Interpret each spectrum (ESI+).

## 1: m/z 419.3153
67.055(2217) C5H7+
95.086(3362) C7H11+
109.101(3367) C8H13+
119.049(2533) C8H7O+
119.086(2090) C9H11+
133.101(2741) C10H13+
184.073(9999) C9H12O4+•
359.293(2383)
383.294(2672)
401.306(4371) C26H41O3+ loss of H2O
-> Precursor ion composition C26H43O4+; no structure assigned. Elutes at 169 s.

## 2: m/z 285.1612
57.071(2412) C4H9+
71.086(321)
91.055(335)
95.050(1289)
147.117(532) C11H15+
172.206(366)
173.036(9999) C7H10O3P+
229.098(7138) C11H18O3P+ loss of C4H8
239.236(427)
-> Likely formula C15H25O3P ([M+H]+, ion C15H26O3P+). Confidence 0.98. Elutes at 177 s.
Structure candidates for C15H25O3P [M+H]+, most likely first: (2,4-ditert-butylphenoxy)-methylphosphinic acid, CC(C)(C)c1ccc(OP(C)(=O)O)c(C(C)(C)C)c1: 0.32 | (2,4-ditert-butylphenyl) methyl hydrogen phosphite, COP(O)Oc1ccc(C(C)(C)C)cc1C(C)(C)C: 0.18 | something else: 0.50

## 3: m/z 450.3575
60.082(2302) C3H10N+
67.055(1456) C5H7+
69.071(670) C5H9+
81.070(1990) C6H9+
85.029(9896) C4H5O2+
95.086(2167) C7H11+
109.102(964) C8H13+
256.299(529)
377.090(719)
450.358(9999) C27H48NO4+ (precursor)
-> The ion is C27H48NO4+. Confidence 1.00. Elutes at 209 s.

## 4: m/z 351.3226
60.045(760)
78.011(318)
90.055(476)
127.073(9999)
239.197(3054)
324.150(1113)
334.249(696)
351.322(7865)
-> Likely formula C19H38N6 ([M+H]+, ion C19H39N6+). Confidence 0.91. Elutes at 212 s.
Structure candidates for C19H38N6 [M+H]+, most likely first: CC(C)(C)CC(C)(C)Nc1nc(N)nc(NC(C)(C)CC(C)(C)C)n1 (in silico): 0.18 | CCC(C)(C)C(C)(C)N(c1nc(N)nc(N)n1)C(C)(C)C(C)(C)CC: 0.03 | something else: 0.79

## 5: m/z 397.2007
85.029(2138) C4H5O2+
95.050(1031) C6H7O+
101.024(1521) C4H5O3+
107.086(4218) C8H11+
119.086(9999) C9H11+
133.065(2468) C9H9O+
135.080(6420) C9H11O+
207.101(2673) C12H15O3+
263.127(1517)
397.199(1308) C24H29O5+ (precursor)
-> Ion formula probably C24H29O5+. Confidence 0.74. Elutes at 171 s.

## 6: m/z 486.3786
57.071(1062) C4H9+
71.086(2108) C5H11+
89.060(3584)
92.022(1075)
121.065(2173) C8H9O+
133.086(2335)
315.180(1814)
359.206(1411)
441.321(2607) C25H45O6+ loss of C2H7N
486.380(9999) C27H52NO6+ (precursor)
-> Likely formula C27H48O6 ([M+NH4]+, ion C27H52NO6+). Confidence 0.93. Elutes at 210 s.

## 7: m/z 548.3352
60.082(440) C3H10N+
71.086(321)
86.097(1883) C5H12N+
89.060(508)
104.107(765) C5H14NO+
125.000(1019) C2H6O4P+
184.073(9999) C5H15NO4P+
185.077(386)
530.376(381)
548.336(1365) C27H51NO8P+ (precursor)
-> The ion is C27H51NO8P+. Confidence 0.94. Elutes at 196 s.

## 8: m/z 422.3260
60.082(1472) C3H10N+
67.055(1349) C5H7+
69.071(664) C5H9+
81.070(1763) C6H9+
85.029(9999) C4H5O2+
95.086(1665) C7H11+
109.102(766) C8H13+
184.073(872)
376.259(981)
422.326(9901) C25H44NO4+ (precursor)
-> The ion is C25H44NO4+. Confidence 1.00. Elutes at 172 s.

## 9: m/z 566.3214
86.097(2192) C5H12N+
91.055(321)
104.107(9999) C5H14NO+
146.982(2639) C2H5NaO4P+
507.248(4907) C25H41NaO7P+ loss of C3H9N
508.250(473)
566.321(5419) C28H50NNaO7P+ (precursor)
-> The ion is C28H50NNaO7P+. Likely class: Glycerophospholipids. Confidence 0.99. Elutes at 187 s.

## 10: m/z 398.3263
60.082(1013) C3H10N+
85.029(9999) C4H5O2+
119.086(1191) C9H11+
398.326(5790) C23H44NO4+ (precursor)
-> The ion is C23H44NO4+. Confidence 1.00. Elutes at 178 s.

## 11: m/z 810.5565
71.086(2890) C5H11+
85.102(1676) C6H13+
87.045(2773) C4H7O2+
89.060(9999) C4H9O2+
133.086(4777) C6H13O3+
177.112(1424) C8H17O4+
247.205(1847) C17H27O+
291.232(1991) C19H31O2+
793.533(1542) C41H77O14+ loss of NH3
810.557(4641) C41H80NO14+ (precursor)
-> Likely formula C41H76O14 ([M+NH4]+, ion C41H80NO14+). Confidence 0.93. Elutes at 184 s.
Structure candidates for C41H76O14 [M+NH4]+, most likely first: CCCCCCCCCc1ccc(OCCOCCOCCOCCOCCOCCOCCOCCOCCOCCOCCOCCOCCO)cc1: 0.46 | CCCCCCC(C)(C)c1ccc(OCCOCCOCCOCCOCCOCCOCCOCCOCCOCCOCCOCCOCCO)cc1: 0.07 | CCC(C)CCC(CC)c1ccc(OCCOCCOCCOCCOCCOCCOCCOCCOCCOCCOCCOCCOCCO)cc1: 0.05 | CCCCCC(C)(CC)c1ccc(OCCOCCOCCOCCOCCOCCOCCOCCOCCOCCOCCOCCOCCO)cc1: 0.04 | something else: 0.38

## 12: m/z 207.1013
57.071(924) C4H9+
84.960(1950)
92.024(819)
107.086(2903) C8H11+
133.065(9999) C9H9O+ loss of C3H6O2
147.021(397)
149.023(1242) C8H5O3+ loss of C4H10
150.027(1399)
151.075(1349) C9H11O2+ loss of C3H4O
207.101(5869) C12H15O3+ (precursor)
-> The ion is C12H15O3+. Confidence 1.00. Elutes at 182 s.

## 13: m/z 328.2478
57.071(817) C4H9+
58.066(665)
95.086(911) C7H11+
98.984(1505)
109.101(1235) C8H13+
119.086(2282) C9H11+
139.075(754) C8H11O2+
195.138(9999) C12H19O2+
255.158(5986)
311.221(3686) C18H31O4+ loss of NH3
-> Likely formula C18H30O4 ([M+NH4]+, ion C18H34NO4+). Confidence 0.94. Elutes at 174 s.

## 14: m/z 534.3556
60.082(699) C3H10N+
86.097(3410) C5H12N+
95.086(338)
104.107(3005) C5H14NO+
139.015(2634) C3H8O4P+
184.073(523) C5H15NO4P+
195.036(324)
198.089(9999) C6H17NO4P+
337.273(351)
534.355(4924) C27H53NO7P+ (precursor)
-> Likely formula C27H53NO7P ([M]+, ion C27H53NO7P+). Confidence 0.95. Elutes at 210 s.
Structure candidates for C27H53NO7P [M]+, most likely first: CCCCCC=CCC=CCCCCCCCC(=O)OCC(O)COP(=O)(OC)OCC[N+](C)(C)C (in silico): 0.16 | CCCCCC=CCC=CCCCCCCCC(=O)OC(CO)COP(=O)(OC)OCC[N+](C)(C)C (in silico): 0.04 | something else: 0.80

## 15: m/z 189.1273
133.065(9999) C9H9O+ loss of C4H8
149.023(4096)
167.024(499)
189.127(5165) C13H17O+ (precursor)
-> The ion is C13H17O+. Confidence 0.98. Elutes at 209 s.

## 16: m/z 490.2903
57.071(536)
86.097(1865) C5H12N+
89.060(843)
104.107(9999) C5H14NO+
146.982(2127) C2H5NaO4P+
285.242(1341)
431.216(5410)
432.219(507)
472.336(568)
490.290(5937) C22H46NNaO7P+ (precursor)
-> Lipid LPC 14:0 (C22H46NO7P, [M+Na]+), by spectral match. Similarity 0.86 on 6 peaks. Elutes at 176 s.

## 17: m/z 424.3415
60.082(1141) C3H10N+
69.071(757) C5H9+
83.086(494) C6H11+
85.029(9999) C4H5O2+
95.086(341)
144.102(398)
424.341(7182) C25H46NO4+ (precursor)
-> The ion is C25H46NO4+. Likely class: Fatty Acyls. Confidence 1.00. Elutes at 193 s.

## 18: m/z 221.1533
71.086(1052) C5H11+
81.070(2785) C6H9+
118.984(712)
119.049(937) C8H7O+
133.065(1149) C9H9O+ loss of C5H12O
135.080(896) C9H11O+ loss of C5H10O
151.075(1120) C9H11O2+ loss of C5H10
165.091(803) C10H13O2+ loss of C4H8
175.112(760) C12H15O+ loss of C2H6O
221.153(9999) C14H21O2+ (precursor)
-> Likely formula C14H20O2 ([M+H]+, ion C14H21O2+). Likely class: Organooxygen compounds. Confidence 0.99. Elutes at 175 s.
Structure candidates for C14H20O2 [M+H]+, most likely first: 1-(4-ethoxyphenyl)-4-methylpentan-1-one, CCOc1ccc(C(=O)CCC(C)C)cc1: 0.34 | 1-(2-ethoxyphenyl)-4-methylpentan-1-one, CCOc1ccccc1C(=O)CCC(C)C: 0.04 | something else: 0.62

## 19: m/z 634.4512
71.086(3237) C5H11+
89.060(9999) C4H9O2+
104.107(2981)
121.065(2450) C8H9O+
133.086(4585) C6H13O3+
247.205(2162) C17H27O+
291.232(2209)
566.324(1904)
617.424(4138)
634.452(5414) C33H64NO10+ (precursor)
-> The ion is C33H64NO10+. Confidence 1.00. Elutes at 191 s.

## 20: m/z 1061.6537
86.097(1743) C5H12N+
104.107(9999) C5H14NO+
146.982(1778)
337.273(530) C19H38NaO3+
483.248(6342)
484.251(661)
542.321(5292)
543.325(544)
1061.653(3820) C52H100N2NaO14P2+ (precursor)
-> The ion is C52H100N2NaO14P2+. Confidence 0.91. Elutes at 196 s.

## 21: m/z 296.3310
55.055(501) C4H7+
57.071(754) C4H9+
69.071(1421) C5H9+
71.086(657) C5H11+
81.070(638) C6H9+
83.086(1684) C6H11+
97.102(1482) C7H13+
111.117(719) C8H15+
279.232(475)
296.331(9999) C20H42N+ (precursor)
-> The ion is C20H42N+. Confidence 1.00. Elutes at 210 s.

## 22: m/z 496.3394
60.082(346)
86.097(1531) C5H12N+
125.000(826) C2H6O4P+
184.073(9999) C5H15NO4P+
496.339(1083) C24H51NO7P+ (precursor)
-> The ion is C24H51NO7P+. Confidence 1.00. Elutes at 217 s.

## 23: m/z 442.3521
57.071(2531) C4H9+
71.086(5341) C5H11+
85.102(3745) C6H13+
89.060(7983)
121.065(7406) C8H9O+
133.086(4487)
165.091(2790) C10H13O2+
271.154(3613) C14H23O5+
315.179(5834)
442.353(9999) C25H48NO5+ (precursor)
-> Likely formula C25H44O5 ([M+NH4]+, ion C25H48NO5+). Confidence 0.90. Elutes at 215 s.

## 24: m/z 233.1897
69.071(951) C5H9+
107.049(4926) C7H7O+
121.065(605) C8H9O+
135.080(9999) C9H11O+ loss of C7H14
149.096(1604) C10H13O+ loss of C6H12
163.111(6083) C11H15O+ loss of C5H10
177.127(749) C12H17O+ loss of C4H8
233.189(512) C16H25O+ (precursor)
-> The ion is C16H25O+. Confidence 1.00. Elutes at 187 s.
Structure candidates for C16H24O [M+H]+, most likely first: 6-ethoxy-1,1,4,4-tetramethyl-2,3-dihydronaphthalene, CCOc1ccc2c(c1)C(C)(C)CCC2(C)C: 0.06 | 3-ethyl-5,5,8,8-tetramethyl-6,7-dihydronaphthalen-2-ol, CCc1cc2c(cc1O)C(C)(C)CCC2(C)C: 0.05 | something else: 0.89

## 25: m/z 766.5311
59.050(2275) C3H7O+
71.086(2452) C5H11+
85.102(1432) C6H13+
87.045(2169) C4H7O2+
89.060(9999) C4H9O2+
121.065(1279) C8H9O+
133.086(4143) C6H13O3+
247.205(1904) C17H27O+
291.232(1599) C19H31O2+
766.530(3930) C39H76NO13+ (precursor)
-> Likely formula C39H72O13 ([M+NH4]+, ion C39H76NO13+). Confidence 0.98. Elutes at 184 s.
Structure candidates for C39H72O13 [M+NH4]+, most likely first: CCCCCCCCCc1ccc(OCCOCCOCCOCCOCCOCCOCCOCCOCCOCCOCCOCCO)cc1: 0.50 | CCCCCCCCc1ccc(OCCOCCOCCOCCOCCOCCOCCOCCOCCOCCOCCOCCOC)cc1: 0.04 | CCCCCCCCCc1ccccc1OCCOCCOCCOCCOCCOCCOCCOCCOCCOCCOCCOCCO (in silico): 0.03 | something else: 0.43

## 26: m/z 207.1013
57.034(531) C3H5O+
84.960(709)
105.070(684) C8H9+
107.086(3322) C8H11+
133.065(9999) C9H9O+ loss of C3H6O2
134.068(394)
151.075(1880) C9H11O2+ loss of C3H4O
207.101(4885) C12H15O3+ (precursor)
-> The ion is C12H15O3+. Confidence 1.00. Elutes at 206 s.

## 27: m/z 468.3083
60.082(756) C3H10N+
86.097(2680) C5H12N+
104.107(8705) C5H14NO+
125.000(1063) C2H6O4P+
184.073(9999) C5H15NO4P+
285.242(381)
450.297(676)
468.308(5278) C22H47NO7P+ (precursor)
-> Fragments are those of a lysophosphatidylcholine. Mass fits LPC 14:0, C22H46NO7P, as [M+H]+. Elutes at 174 s.

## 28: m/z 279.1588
57.071(1000) C4H9+
67.055(391)
81.070(621) C6H9+
95.086(416) C7H11+
149.023(9999) C8H5O3+
166.086(721)
167.034(372)
190.122(889)
222.148(991)
246.184(977)
-> Likely formula C16H22O4 ([M+H]+, ion C16H23O4+). Likely class: Benzene and substituted derivatives. Confidence 1.00. Elutes at 207 s.
Structure candidates for C16H22O4 [M+H]+, most likely first: Dibutyl phthalate, CCCCOC(=O)c1ccccc1C(=O)OCCCC: 0.21 | MEHP, CCCCC(CC)COC(=O)c1ccccc1C(=O)O: 0.12 | Diisobutyl phthalate, CC(C)COC(=O)c1ccccc1C(=O)OCC(C)C: 0.07 | Octyl hydrogen phthalate, CCCCCCCCOC(=O)c1ccccc1C(=O)O: 0.06 | 2-octan-2-yloxycarbonylbenzoic acid, CCCCCCC(C)OC(=O)c1ccccc1C(=O)O: 0.03 | something else: 0.51

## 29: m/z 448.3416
60.082(1579) C3H10N+
67.055(1124) C5H7+
81.070(1222) C6H9+
83.050(1125) C5H7O+
85.029(8324) C4H5O2+
95.086(1042) C7H11+
117.010(2350)
149.023(1039) C8H5O3+
243.018(1568)
448.342(9999) C27H46NO4+ (precursor)
-> The ion is C27H46NO4+. Confidence 0.92. Elutes at 190 s.

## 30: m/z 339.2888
69.071(4873) C5H9+
92.024(3039)
95.086(5693) C7H11+
109.101(9062) C8H13+
121.101(2959) C9H13+
123.117(4350) C9H15+
137.096(3574) C9H13O+
151.148(3484) C11H19+
321.279(9999) C21H37O2+ loss of H2O
339.291(4401) C21H39O3+ (precursor)
-> Likely formula C21H38O3 ([M+H]+, ion C21H39O3+). Confidence 0.75. Elutes at 185 s.

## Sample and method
Organism or sample type: Homo sapiens
MS platform: Q-Exactive MS
Study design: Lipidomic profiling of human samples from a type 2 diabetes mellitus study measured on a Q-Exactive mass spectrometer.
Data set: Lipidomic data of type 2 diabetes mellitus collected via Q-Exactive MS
